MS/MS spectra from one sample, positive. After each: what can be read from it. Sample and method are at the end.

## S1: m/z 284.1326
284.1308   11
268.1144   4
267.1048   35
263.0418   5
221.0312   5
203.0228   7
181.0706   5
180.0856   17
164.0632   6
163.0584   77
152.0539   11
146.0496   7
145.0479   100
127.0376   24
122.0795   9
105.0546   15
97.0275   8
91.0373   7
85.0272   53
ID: Likely formula C10H18O8 ([M+NH4]+, ion C10H22NO8+). Estimated probability 0.99. Retention time: 0.6 min.
Fragment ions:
85.0272 C4H5O2+ (C6H17NO6 lost)
91.0373 C3H7O3+ (C7H15NO5 lost)
97.0275 C5H5O2+ (C5H17NO6 lost)
105.0546 C4H9O3+ (C6H13NO5 lost)
127.0376 C6H7O3+ (C4H15NO5 lost)
145.0479 C6H9O4+ (C4H13NO4 lost)
152.0539 C4H10NO5+ (C6H12O3 lost)
163.0584 C6H11O5+ (C4H11NO3 lost)
180.0856 C6H14NO5+ (C4H8O3 lost)
181.0706 C6H13O6+ (C4H9NO2 lost)
267.1048 C10H19O8+ (NH3 lost)
284.1308 C10H22NO8+ (precursor)

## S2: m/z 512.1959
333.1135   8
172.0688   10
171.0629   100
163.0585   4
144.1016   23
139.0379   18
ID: Composition C20H34NO14+; not identified further. Estimated probability 0.98. Retention time: 0.7 min.
Fragment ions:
139.0379 C7H7O3+
163.0585 C6H11O5+
171.0629 C8H11O4+
333.1135 C14H21O9+ (C6H13NO5 lost)

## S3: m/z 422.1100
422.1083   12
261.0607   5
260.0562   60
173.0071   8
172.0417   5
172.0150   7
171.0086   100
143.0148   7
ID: Likely formula C16H23NO10S ([M+H]+, ion C16H24NO10S+). Estimated probability 0.93. Retention time: 0.7 min.
Fragment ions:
143.0148 C6H7O2S+
171.0086 C7H7O3S+
172.0417 C7H10NO2S+
173.0071 C6H5O6+
260.0562 C10H14NO5S+ (C6H10O5 lost)
422.1083 C16H24NO10S+ (precursor)

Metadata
Source: Citrus sinensis
Instrument: maXis 4G
Preparation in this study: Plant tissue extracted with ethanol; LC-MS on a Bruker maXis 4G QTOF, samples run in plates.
Sample: material: Roots; hlb disease rating: 2; strain: Parson Brown; health: Unclassified; genotype: rootstock: Sour Orange
Project: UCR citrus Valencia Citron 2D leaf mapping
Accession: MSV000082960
